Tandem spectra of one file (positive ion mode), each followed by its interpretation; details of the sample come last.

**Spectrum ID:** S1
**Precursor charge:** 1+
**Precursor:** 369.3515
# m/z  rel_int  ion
55.055  6  C4H7+
57.071  5  C4H9+
67.055  7  C5H7+
69.071  8  C5H9+
71.086  5  C5H11+
79.055  5  C6H7+
81.070  20  C6H9+
83.086  7  C6H11+
91.055  4  C7H7+
93.070  7  C7H9+
95.086  18  C7H11+
97.102  4  C7H13+
105.070  9  C8H9+
107.086  8  C8H11+
109.101  17  C8H13+
111.117  3  C8H15+
119.086  8  C9H11+
121.101  6  C9H13+
123.117  6  C9H15+
133.101  7  C10H13+
135.117  13  C10H15+
145.101  3  C11H13+
147.117  23  C11H15+
149.132  6  C11H17+
161.132  15  C12H17+
163.148  2  C12H19+
175.148  7  C13H19+
189.164  3  C14H21+
201.164  3  C15H21+
203.179  2  C15H23+
215.179  4
233.226  2  C17H29+
243.210  3
259.242  3
287.272  2
369.351  100  C27H45+ precursor
$$$$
Composition C27H45+; not identified further. Class: Steroids and steroid derivatives. It comes off at 1043 s.
Candidates, with the chance of each: 0.18 Cholestan-3-One, CC(C)CCCC(C)C1CCC2C3CCC4CC(=O)CCC4(C)C3CCC12C as [M+H-H2O]+ | 0.07 5-beta-cholestan-3-beta,6-beta-diol, CC(C)CCCC(C)C1CCC2C3CC(O)C4CC(O)CCC4(C)C3CCC12C as [M+H-2H2O]+ | 0.06 5beta-cholestane-3alpha,7alpha-diol, CC(C)CCCC(C)C1CCC2C3C(O)CC4CC(O)CCC4(C)C3CCC12C as [M+H-2H2O]+ | 0.06 5alpha-Hydroxycholesterol, CC(C)CCCC(C)C1CCC2C3CCC4(O)CC(O)CCC4(C)C3CCC12C as [M+H-2H2O]+ | 0.05 CC(C)CCCC(C)C1CCC2C3CCC4CC(O)CC(O)C4(C)C3CCC12C as [M+H-2H2O]+ | 0.58 not listed

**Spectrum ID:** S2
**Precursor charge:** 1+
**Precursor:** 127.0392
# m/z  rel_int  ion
53.039  5  C4H5+
55.019  11  C3H3O+
55.055  1  C4H7+
57.034  2  C3H5O+
67.935  3
68.980  1
69.034  1  C4H5O+
69.045  1
71.050  11  C4H7O+
79.055  1
81.034  7  C5H5O+
81.045  1
81.070  3
82.053  1
82.066  1
83.050  1  C5H7O+
85.029  1  C4H5O2+
85.065  1
85.076  1
85.946  1
90.875  1
99.044  6  C5H7O2+
109.029  9  C6H5O2+
109.048  3
109.065  1
109.101  1
117.935  1
118.943  1
127.039  100  C6H7O3+ precursor
$$$$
Composition C6H7O3+; not identified further. It comes off at 1047 s.

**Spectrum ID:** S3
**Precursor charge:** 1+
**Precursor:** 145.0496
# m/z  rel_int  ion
53.039  5  C4H5+
55.019  3
57.034  3
62.930  1
71.050  27  C4H7O+
75.027  1
76.936  1
81.034  8  C5H5O+
85.029  6  C4H5O2+
93.037  2
96.946  1
99.045  100  C5H7O2+
121.966  5
127.039  26  C6H7O3+
127.917  1
129.948  1
132.012  1
145.050  20  C6H9O4+ precursor
$$$$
Composition C6H9O4+; not identified further. It comes off at 1049 s.

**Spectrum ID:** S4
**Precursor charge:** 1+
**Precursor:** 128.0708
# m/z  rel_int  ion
55.019  4  C3H3O+
55.055  10  C4H7+
55.935  26
56.022  2
56.050  3  C3H6N+
57.034  3  C3H5O+
57.045  7
58.066  4  C3H8N+
68.050  4  C4H6N+
68.936  2
69.935  2
70.066  7  C4H8N+
71.050  7  C4H7O+
72.045  7  C3H6NO+
72.053  2
72.081  4  C4H10N+
80.050  3  C5H6N+
82.029  2
82.066  65  C5H8N+
83.050  2
83.086  8
84.045  2
84.081  2
86.061  6  C4H8NO+
88.969  5
89.035  2
100.025  4
100.048  2
100.076  33  C5H10NO+
105.003  4
110.060  15  C6H8NO+
110.096  2
111.044  4  C6H7O2+
118.035  3
122.146  2
128.071  100  C6H10NO2+ precursor
$$$$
Composition C6H10NO2+; not identified further. It comes off at 1044 s.

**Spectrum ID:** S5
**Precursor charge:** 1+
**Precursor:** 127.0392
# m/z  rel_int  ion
53.039  6  C4H5+
55.019  12  C3H3O+
55.055  1  C4H7+
57.034  3  C3H5O+
67.055  1
67.936  3
68.978  1
68.981  1
69.034  2  C4H5O+
71.050  12  C4H7O+
81.034  8  C5H5O+
81.045  2
81.070  3
85.029  2  C4H5O2+
85.065  1
85.077  1
90.933  1
99.045  6  C5H7O2+
109.029  9  C6H5O2+
109.048  2
109.065  1
117.935  1
127.039  100  C6H7O3+ precursor
$$$$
Composition C6H7O3+; not identified further. It comes off at 1041 s.

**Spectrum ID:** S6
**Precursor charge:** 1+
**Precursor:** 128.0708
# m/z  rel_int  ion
52.914  2
54.970  2
55.055  8  C4H7+
55.935  22
57.034  2
57.046  10
62.045  2
68.050  3  C4H6N+
69.934  3
70.066  6  C4H8N+
70.958  3
71.050  9  C4H7O+
72.045  3  C3H6NO+
72.082  3  C4H10N+
82.037  2
82.066  64  C5H8N+
83.049  2
83.086  4
84.081  4  C5H10N+
86.061  6  C4H8NO+
88.969  5
100.025  4
100.040  3  C4H6NO2+
100.076  32  C5H10NO+
105.004  2
108.877  2
110.032  2
110.061  12  C6H8NO+
118.035  2
123.966  2
128.071  100  C6H10NO2+ precursor
$$$$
Composition C6H10NO2+; not identified further. It comes off at 1050 s.

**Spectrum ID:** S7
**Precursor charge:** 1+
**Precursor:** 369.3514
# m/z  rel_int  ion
55.055  5  C4H7+
57.071  6  C4H9+
67.055  7  C5H7+
69.071  8  C5H9+
71.086  5  C5H11+
79.055  4  C6H7+
81.071  18  C6H9+
83.086  7  C6H11+
85.102  2  C6H13+
91.055  5  C7H7+
93.070  8  C7H9+
95.086  17  C7H11+
97.101  6  C7H13+
105.070  9  C8H9+
107.086  8  C8H11+
109.101  17  C8H13+
111.117  2  C8H15+
119.086  7  C9H11+
121.102  6  C9H13+
123.117  6  C9H15+
133.101  7  C10H13+
135.117  14  C10H15+
147.117  22  C11H15+
149.132  6  C11H17+
161.132  16  C12H17+
163.148  2  C12H19+
175.148  7  C13H19+
179.179  2  C13H23+
189.164  2  C14H21+
201.163  2
203.179  3  C15H23+
215.180  4  C16H23+
243.210  3
259.241  3
287.273  2
369.351  100  C27H45+ precursor
$$$$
Composition C27H45+; not identified further. It comes off at 1049 s.

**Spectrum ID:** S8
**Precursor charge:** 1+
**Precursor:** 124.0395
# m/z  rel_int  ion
55.019  1  C3H3O+
68.050  2  C4H6N+
78.034  1
79.055  1
80.050  1  C5H6N+
96.045  16  C5H6NO+
96.081  2
97.008  1
112.040  24
124.039  100  C6H6NO2+ precursor
$$$$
Composition C6H6NO2+; not identified further. It comes off at 1049 s.
Candidates for C6H5NO2 [M+H]+, with the chance of each: 0.05 5-hydroxypyridine-2-carbaldehyde, O=Cc1ccc(O)cn1 | 0.04 3-hydroxypyridine-2-carbaldehyde, O=Cc1ncccc1O | 0.04 4-oxo-1H-pyridine-2-carbaldehyde, O=Cc1cc(=O)cc[nH]1 | 0.04 [1,3]dioxolo[4,5-b]pyridine, c1cnc2c(c1)OCO2 | 0.83 not listed

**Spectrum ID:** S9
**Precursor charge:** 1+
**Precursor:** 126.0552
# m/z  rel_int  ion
53.039  3
55.019  2
55.055  2
56.966  2
67.936  2
70.066  3
71.050  5  C4H7O+
71.953  1
80.050  35  C5H6N+
81.034  4
81.071  1
82.066  3
84.045  3
84.081  2
84.938  2
84.960  58
98.061  7  C5H8NO+
99.044  1
102.949  6
102.956  2
102.971  14
108.045  100  C6H6NO+
109.029  3
117.935  1
120.981  6
126.055  52  C6H8NO2+ precursor
$$$$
Ion C6H8NO2+, likely [M+H]+ of C6H7NO2; structure open. It comes off at 1046 s.
Candidates for C6H7NO2 [M+H]+, with the chance of each: 0.07 4-aminobenzene-1,3-diol, Nc1ccc(O)cc1O | 0.07 4-Aminocatechol, Nc1ccc(O)c(O)c1 | 0.07 3-aminobenzene-1,2-diol, Nc1cccc(O)c1O | 0.05 2-aminobenzene-1,3-diol, Nc1c(O)cccc1O | 0.04 aminohydroquinone, Nc1cc(O)ccc1O | 0.70 not listed

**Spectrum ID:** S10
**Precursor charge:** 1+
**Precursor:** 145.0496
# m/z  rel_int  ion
53.039  6  C4H5+
55.019  4  C3H3O+
57.034  5  C3H5O+
62.930  2
69.034  2
71.013  2
71.050  27  C4H7O+
75.027  2
81.034  8  C5H5O+
85.029  5  C4H5O2+
93.037  4
99.044  100  C5H7O2+
99.859  1
102.056  2
114.980  1
121.966  8
127.039  29  C6H7O3+
145.050  18  C6H9O4+ precursor
$$$$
Composition C6H9O4+; not identified further. It comes off at 1043 s.

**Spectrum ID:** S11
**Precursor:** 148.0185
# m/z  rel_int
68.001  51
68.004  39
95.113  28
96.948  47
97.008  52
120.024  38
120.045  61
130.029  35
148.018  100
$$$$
Unassigned. It comes off at 1044 s.

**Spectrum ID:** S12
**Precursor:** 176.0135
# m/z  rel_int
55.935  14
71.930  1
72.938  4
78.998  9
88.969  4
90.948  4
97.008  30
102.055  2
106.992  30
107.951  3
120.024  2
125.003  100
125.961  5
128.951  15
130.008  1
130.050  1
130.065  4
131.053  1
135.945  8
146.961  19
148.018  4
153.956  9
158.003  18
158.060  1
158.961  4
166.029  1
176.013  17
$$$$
Unknown. It comes off at 1049 s.

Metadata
Sample origin: Homo sapiens
Study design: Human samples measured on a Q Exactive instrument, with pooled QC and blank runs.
This injection: method: Q Exactive
Data set: data grenoble-08-06-2020-blabla
Keywords: chu
Accession: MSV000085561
